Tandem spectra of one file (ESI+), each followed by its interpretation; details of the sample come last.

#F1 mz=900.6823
strong (>30%): 184.073 [C5H15NO4P+]
medium (5-30%): 86.097 [C5H12N+] 125.000 [C2H6O4P+] 900.684 [precursor]
weak (<5%): 71.074 98.985 104.107 185.077
ID: The ion is C54H95NO7P+. Class: Glycerophospholipids. Estimated probability 0.93. Elutes at 15.5 min.

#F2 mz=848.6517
strong (>30%): 184.073 [C5H15NO4P+]
medium (5-30%): 86.097 [C5H12N+] 125.000 [C2H6O4P+] 848.653 [precursor]
weak (<5%): 60.082 71.074 104.107 146.982 185.077
ID: Lipid: PC O-42:6 (C50H90NO7P, [M+H]+). Sum composition; the individual chains are not resolved. Elutes at 15.6 min.

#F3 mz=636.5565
strong (>30%): 67.055 [C5H7+] 69.071 [C5H9+] 81.070 [C6H9+] 95.086 [C7H11+] 337.274 [C21H37O3+] 339.289 601.518 [C39H69O4+ (H2O + NH3 lost)]
medium (5-30%): 79.055 [C6H7+] 83.086 [C6H11+] 93.070 [C7H9+] 97.102 [C7H13+] 107.086 [C8H11+] 109.101 [C8H13+] 110.018 121.101 [C9H13+] 123.117 [C9H15+] 135.117 [C10H15+] 602.522
ID: Fragments are those of a diacylglycerol. Mass fits DG 18:1_18:2, C39H70O5, as [M+NH4]+. Double-bond positions are not determined. Elutes at 15.5 min.

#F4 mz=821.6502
strong (>30%): 86.097 [C5H12N+] 146.982 [C2H5NaO4P+] 184.073 638.584 [C41H77NNaO2+] 821.649 [precursor]
medium (5-30%): 71.074 125.000 639.588 762.576
weak (<5%): 60.082 67.055 69.070 70.955 81.070 83.086 104.107 598.594 763.578
ID: The ion is C46H91N2NaO6P+. Class: Sphingolipids. Estimated probability 0.94. Elutes at 15.6 min.

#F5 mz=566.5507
strong (>30%): 264.268
medium (5-30%): 82.066 [C5H8N+] 236.237 252.268 265.272 282.279 548.540 [C36H70NO2+ (H2O lost)]
weak (<5%): 56.050 67.055 81.070 93.070 95.086 96.081 224.237 254.247 283.282 530.530 [C36H68NO+ (2 H2O lost)] 549.543
ID: Fragments are those of a ceramide. Mass fits Cer 18:1;O2/18:0, C36H71NO3, as [M+H]+. Elutes at 15.5 min.

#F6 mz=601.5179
strong (>30%): 67.055 [C5H7+] 81.070 [C6H9+] 95.086 [C7H11+] 601.518 [precursor]
medium (5-30%): 55.055 [C4H7+] 69.071 [C5H9+] 79.055 [C6H7+] 83.086 [C6H11+] 91.055 [C7H7+] 93.070 [C7H9+] 97.102 [C7H13+] 107.086 [C8H11+] 109.101 [C8H13+] 121.101 [C9H13+] 123.117 [C9H15+] 135.117 [C10H15+]
weak (<5%): 133.101 [C10H13+] 149.132 [C11H17+]
ID: Likely formula C39H70O5 ([M+H-H2O]+, ion C39H69O4+). Estimated probability 0.91. Elutes at 15.5 min.

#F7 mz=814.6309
strong (>30%): 184.073 [C5H15NO4P+]
medium (5-30%): 86.097 [C5H12N+] 125.000 [C2H6O4P+] 185.077
weak (<5%): 60.082 [C3H10N+] 71.074 87.100 104.107 186.078 814.629 [precursor]
ID: phosphatidylcholine; PC 38:2; C46H88NO8P; [M+H]+. Sum composition; the individual chains are not resolved. Elutes at 15.6 min.

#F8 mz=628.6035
strong (>30%): 67.055 [C5H7+] 81.071 [C6H9+] 95.086 [C7H11+] 262.253 [C18H32N+] 264.268 610.590 628.606 [precursor]
medium (5-30%): 55.055 [C4H7+] 57.071 [C4H9+] 69.070 [C5H9+] 71.086 [C5H11+] 73.029 [C3H5O2+] 79.055 [C6H7+] 82.066 [C5H8N+] 83.086 [C6H11+] 92.020 93.070 [C7H9+] 109.101 [C8H13+]
ID: ceramide; Cer 42:3;O2; C42H79NO3; [M+H-H2O]+. Only the total of carbons and double bonds is known. Elutes at 15.6 min.

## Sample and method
Species: Homo sapiens
Mass spectrometer: Q-Exactive MS
Study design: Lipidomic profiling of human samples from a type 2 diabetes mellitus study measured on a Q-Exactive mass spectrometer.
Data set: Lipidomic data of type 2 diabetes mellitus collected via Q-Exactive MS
